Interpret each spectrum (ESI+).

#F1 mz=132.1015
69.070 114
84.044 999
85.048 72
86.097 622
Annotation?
Likely formula C6H13NO2 ([M+H]+, ion C6H14NO2+). Class: Carboxylic acids and derivatives. (p = 1.00). RT = 0.8 min.
Chance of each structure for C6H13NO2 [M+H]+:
Isoleucine, CCC(C)C(N)C(=O)O (6%)
Leucine, CC(C)CC(N)C(=O)O (6%)
none of these (88%)
Annotated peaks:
69.070 C5H9+
84.044 C4H6NO+
86.097 C5H12N+

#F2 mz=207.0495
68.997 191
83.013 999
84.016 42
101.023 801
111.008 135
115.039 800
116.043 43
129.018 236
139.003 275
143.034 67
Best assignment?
Likely formula C7H10O7 ([M+H]+, ion C7H11O7+). Class: Carboxylic acids and derivatives. (p = 0.99). RT = 0.8 min.
Annotated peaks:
68.997 C3HO2+
83.013 C4H3O2+
101.023 C4H5O3+
111.008 C5H3O3+
115.039 C5H7O3+
129.018 C5H5O4+
143.034 C6H7O4+

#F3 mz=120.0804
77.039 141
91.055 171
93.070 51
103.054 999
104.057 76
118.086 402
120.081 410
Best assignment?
The ion is C8H10N+. May be an in-source fragment. (p = 1.00). RT = 0.9 min.
Annotated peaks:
77.039 C6H5+
91.055 C7H7+
93.070 C7H9+
103.054 C8H7+
120.081 precursor

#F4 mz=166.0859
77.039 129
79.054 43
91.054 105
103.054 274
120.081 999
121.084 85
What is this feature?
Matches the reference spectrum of Phenylalanine. Formula C9H11NO2, ion [M+H]+, structure NC(Cc1ccccc1)C(=O)O. (Organic acids and derivatives / Carboxylic acids and derivatives). RT = 0.9 min.
Annotated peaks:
77.039 C6H5+ phenyl
79.054 C6H7+ (*c1ccccc1)
91.054 C7H7+ benzyl/tropylium
103.054 C8H7+
120.081 C8H10N+ phenylalanine immonium

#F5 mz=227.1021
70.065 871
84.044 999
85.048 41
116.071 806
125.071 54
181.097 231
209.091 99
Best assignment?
PyroGlu-Pro, C10H14N2O4, [M+H]+, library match (level 2). SMILES O=C1CCC(C(=O)N2CCCC2C(=O)O)N1. RT = 1.0 min.
Annotated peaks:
70.065 C4H8N+ pyrrolinium (proline/pyrrolidine immonium)
84.044 C4H6NO+ (*C1CCC(=O)N1)
116.071 C5H10NO2+
181.097 C9H13N2O2+
209.091 C10H13N2O3+

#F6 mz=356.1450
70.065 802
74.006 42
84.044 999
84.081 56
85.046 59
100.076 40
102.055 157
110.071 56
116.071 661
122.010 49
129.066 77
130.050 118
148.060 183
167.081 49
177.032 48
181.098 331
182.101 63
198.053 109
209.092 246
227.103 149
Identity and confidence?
Likely formula C15H21N3O7 ([M+H]+, ion C15H22N3O7+). (p = 0.80). RT = 1.2 min.
Chance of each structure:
Glu-Glu-Pro, NC(CCC(=O)O)C(=O)NC(CCC(=O)O)C(=O)N1CCCC1C(=O)O as [M+H-H2O]+ (13%)
O=C(O)CCC(NC(=O)C1CCC(=O)N1)C(=O)N1CCCC1C(=O)O as [M+H]+ (in silico) (7%)
none of these (80%)
Annotated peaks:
70.065 C4H8N+
84.044 C4H6NO+
84.081 C5H10N+
100.076 C5H10NO+
102.055 C4H8NO2+
110.071 C5H8N3+
116.071 C5H10NO2+
129.066 C5H9N2O2+
130.050 C5H8NO3+
148.060 C5H10NO4+
167.081 C8H11N2O2+
181.098 C9H13N2O2+
198.053 C9H10O5+•
209.092 C10H13N2O3+
227.103 C10H15N2O4+

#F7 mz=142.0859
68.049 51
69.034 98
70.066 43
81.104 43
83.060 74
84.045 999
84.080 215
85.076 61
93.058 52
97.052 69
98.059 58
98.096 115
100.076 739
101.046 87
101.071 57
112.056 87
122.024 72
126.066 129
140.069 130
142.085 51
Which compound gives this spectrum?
The ion is C7H12NO2+. (p = 0.98). RT = 1.2 min.
Annotated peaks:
68.049 C4H6N+
69.034 C4H5O+
70.066 C4H8N+
84.045 C4H6NO+
84.080 C5H10N+
98.096 C6H12N+
100.076 C5H10NO+
142.085 precursor

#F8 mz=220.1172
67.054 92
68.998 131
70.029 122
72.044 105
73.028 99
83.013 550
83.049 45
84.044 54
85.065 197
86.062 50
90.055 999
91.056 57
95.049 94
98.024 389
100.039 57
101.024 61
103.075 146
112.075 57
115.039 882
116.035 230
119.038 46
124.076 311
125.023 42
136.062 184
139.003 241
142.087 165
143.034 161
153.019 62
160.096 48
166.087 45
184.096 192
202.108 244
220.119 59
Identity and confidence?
[M+H]+ of C9H17NO5. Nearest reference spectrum pantothenic acid, CC(C)(CO)C(O)C(=O)NCCC(=O)O; the fit is partial, so an isomer is as likely. Belongs to Organooxygen compounds. RT = 1.3 min.
Annotated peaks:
67.054 C5H7+
70.029 C3H4NO+
72.044 C3H6NO+
73.028 C3H5O2+
83.049 C5H7O+
85.065 C5H9O+
90.055 C3H8NO2+
95.049 C6H7O+
98.024 C4H4NO2+
100.039 C4H6NO2+
103.075 C5H11O2+
112.075 C6H10NO+
116.035 C4H6NO3+
124.076 C7H10NO+
142.087 C7H12NO2+
166.087 C9H12NO2+
184.096 C9H14NO3+
202.108 C9H16NO4+
220.119 precursor

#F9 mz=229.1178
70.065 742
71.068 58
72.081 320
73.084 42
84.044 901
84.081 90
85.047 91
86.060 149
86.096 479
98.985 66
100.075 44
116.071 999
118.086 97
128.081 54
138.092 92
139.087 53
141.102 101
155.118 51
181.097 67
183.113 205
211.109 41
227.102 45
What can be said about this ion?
Likely formula C10H16N2O4 ([M+H]+, ion C10H17N2O4+). (p = 0.86). RT = 1.4 min.
Chance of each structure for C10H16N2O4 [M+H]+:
Pyroglutamylvaline, CC(C)C(NC(=O)C1CCC(=O)N1)C(=O)O (23%)
Hydroxyprolyl-Proline, O=C(O)C1CCCN1C(=O)C1CC(O)CN1 (3%)
CC(C)C(N)C(=O)N1C(=O)CCC1C(=O)O (3%)
none of these (71%)
Annotated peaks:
70.065 C4H8N+
72.081 C4H10N+
84.044 C4H6NO+
84.081 C5H10N+
86.060 C4H8NO+
86.096 C5H12N+
100.075 C5H10NO+
116.071 C5H10NO2+
118.086 C5H12NO2+
138.092 C8H12NO+
139.087 C7H11N2O+
141.102 C7H13N2O+
155.118 C8H15N2O+
181.097 C9H13N2O2+
183.113 C9H15N2O2+
211.109 C10H15N2O3+

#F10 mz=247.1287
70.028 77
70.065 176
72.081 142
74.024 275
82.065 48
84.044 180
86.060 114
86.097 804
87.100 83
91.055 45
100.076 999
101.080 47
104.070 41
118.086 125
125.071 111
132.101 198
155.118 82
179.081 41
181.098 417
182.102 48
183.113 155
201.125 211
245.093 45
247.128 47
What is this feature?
Likely formula C10H18N2O5 ([M+H]+, ion C10H19N2O5+). (p = 0.99). RT = 1.5 min.
Chance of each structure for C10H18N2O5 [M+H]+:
beta-Aspartylleucine, CC(C)CC(NC(=O)CC(N)C(=O)O)C(=O)O (7%)
Asp-Ile, CCC(C)C(NC(=O)C(N)CC(=O)O)C(=O)O (5%)
beta-Asp-Ile, CCC(C)C(NC(=O)CC(N)C(=O)O)C(=O)O (4%)
none of these (84%)
Annotated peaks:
70.028 C3H4NO+
70.065 C4H8N+
72.081 C4H10N+
74.024 C2H4NO2+
82.065 C5H8N+
84.044 C4H6NO+
86.060 C4H8NO+
86.097 C5H12N+
91.055 C7H7+
100.076 C5H10NO+
104.070 C4H10NO2+
118.086 C5H12NO2+
125.071 C6H9N2O+
132.101 C6H14NO2+
155.118 C8H15N2O+
179.081 C9H11N2O2+
181.098 C9H13N2O2+
183.113 C9H15N2O2+
201.125 C9H17N2O3+
247.128 precursor

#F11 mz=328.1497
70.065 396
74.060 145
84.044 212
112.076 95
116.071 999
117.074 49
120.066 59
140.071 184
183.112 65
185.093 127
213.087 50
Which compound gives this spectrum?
Likely formula C14H21N3O6 ([M+H]+, ion C14H22N3O6+). (p = 0.91). RT = 1.5 min.
Chance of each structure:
CC(O)C(NC(=O)C1CCC(=O)N1)C(=O)N1CCCC1C(=O)O as [M+H]+ (in silico) (16%)
Glu-Thr-Pro, CC(O)C(NC(=O)C(N)CCC(=O)O)C(=O)N1CCCC1C(=O)O as [M+H-H2O]+ (5%)
none of these (79%)
Annotated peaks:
70.065 C4H8N+
74.060 C3H8NO+
84.044 C4H6NO+
112.076 C6H10NO+
116.071 C5H10NO2+
120.066 C4H10NO3+
140.071 C7H10NO2+
183.112 C9H15N2O2+
185.093 C8H13N2O3+
213.087 C9H13N2O4+

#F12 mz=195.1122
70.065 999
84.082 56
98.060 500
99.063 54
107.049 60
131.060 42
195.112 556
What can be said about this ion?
The ion is C10H15N2O2+. (p = 1.00). RT = 1.6 min.
Annotated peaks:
70.065 C4H8N+
84.082 C5H10N+
98.060 C5H8NO+
107.049 C7H7O+
131.060 C8H7N2+
195.112 precursor

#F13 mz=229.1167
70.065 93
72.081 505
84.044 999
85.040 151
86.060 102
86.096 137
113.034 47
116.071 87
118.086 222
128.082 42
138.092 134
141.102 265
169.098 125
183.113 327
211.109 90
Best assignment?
The ion is C10H17N2O4+. Class: Carboxylic acids and derivatives. (p = 1.00). RT = 2.0 min.
Chance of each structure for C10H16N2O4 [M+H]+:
Pyroglutamylvaline, CC(C)C(NC(=O)C1CCC(=O)N1)C(=O)O (29%)
3-(3,6-dioxo-5-propan-2-ylpiperazin-2-yl)propanoic acid, CC(C)C1NC(=O)C(CCC(=O)O)NC1=O (7%)
none of these (64%)
Annotated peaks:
70.065 C4H8N+
72.081 C4H10N+
84.044 C4H6NO+
85.040 C3H5N2O+
86.060 C4H8NO+
86.096 C5H12N+
113.034 C4H5N2O2+
116.071 C5H10NO2+
118.086 C5H12NO2+
138.092 C8H12NO+
141.102 C7H13N2O+
169.098 C8H13N2O2+
183.113 C9H15N2O2+
211.109 C10H15N2O3+

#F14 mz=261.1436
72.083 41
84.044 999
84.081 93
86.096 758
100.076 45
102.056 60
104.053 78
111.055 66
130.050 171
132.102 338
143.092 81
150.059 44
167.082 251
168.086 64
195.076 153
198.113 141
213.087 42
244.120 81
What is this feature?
[M+H]+ of C11H20N2O5. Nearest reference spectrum gamma-Glutamylleucine, C(C(C)C)C(N=C(O)CCC(N)C(=O)O)C(=O)O; the fit is partial, so an isomer is as likely. RT = 2.0 min.
Annotated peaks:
84.044 C4H6NO+
86.096 C5H12N+
102.056 C4H8NO2+
130.050 C5H8NO3+
132.102 C6H14NO2+
198.113 C10H16NO3+
244.120 C11H18NO5+

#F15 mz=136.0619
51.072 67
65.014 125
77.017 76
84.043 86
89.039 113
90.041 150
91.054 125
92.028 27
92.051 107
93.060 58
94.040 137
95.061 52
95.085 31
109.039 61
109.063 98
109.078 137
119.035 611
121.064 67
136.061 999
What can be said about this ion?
The ion is C5H6N5+. (p = 0.99). RT = 2.1 min.
Annotated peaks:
65.014 C3HN2+
94.040 C4H4N3+
119.035 C5H3N4+
136.061 precursor

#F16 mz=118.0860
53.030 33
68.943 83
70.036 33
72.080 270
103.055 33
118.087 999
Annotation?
The ion is C5H12NO2+. May be an in-source fragment. (p = 1.00). RT = 2.1 min.
Annotated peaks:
72.080 C4H10N+
118.087 precursor

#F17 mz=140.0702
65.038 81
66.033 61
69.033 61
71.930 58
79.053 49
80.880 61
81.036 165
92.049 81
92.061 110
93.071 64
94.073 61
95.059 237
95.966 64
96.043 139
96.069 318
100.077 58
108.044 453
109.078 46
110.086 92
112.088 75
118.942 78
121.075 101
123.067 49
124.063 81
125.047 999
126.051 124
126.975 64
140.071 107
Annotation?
Likely formula C7H9NO2 ([M+H]+, ion C7H10NO2+). (p = 0.94). RT = 2.1 min.
Annotated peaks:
65.038 C5H5+
66.033 C4H4N+
69.033 C4H5O+
79.053 C6H7+
92.049 C6H6N+
108.044 C6H6NO+
125.047 C6H7NO2+•
140.071 precursor

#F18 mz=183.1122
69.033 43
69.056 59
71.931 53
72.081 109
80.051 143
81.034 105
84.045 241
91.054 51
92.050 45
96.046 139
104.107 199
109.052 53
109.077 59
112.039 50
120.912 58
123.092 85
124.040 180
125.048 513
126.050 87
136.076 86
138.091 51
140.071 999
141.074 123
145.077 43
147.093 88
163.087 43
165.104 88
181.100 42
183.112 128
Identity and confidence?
The ion is C9H15N2O2+. May be an in-source fragment. (p = 0.98). RT = 2.1 min.
Annotated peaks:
69.033 C4H5O+
72.081 C4H10N+
81.034 C5H5O+
84.045 C4H6NO+
91.054 C7H7+
92.050 C6H6N+
109.077 C6H9N2+
112.039 C5H6NO2+
123.092 C7H11N2+
124.040 C6H6NO2+
125.048 C6H7NO2+•
136.076 C8H10NO+
138.091 C8H12NO+
140.071 C7H10NO2+
183.112 precursor

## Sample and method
Source: Penicillium citrinum
MS platform: impact II
Preparation in this study: Fungal extracts analyzed on a Bruker Impact II QTOF mass spectrometer.
Material: fungal extract
Title: Set of Amazonian fungal strains part 3
MassIVE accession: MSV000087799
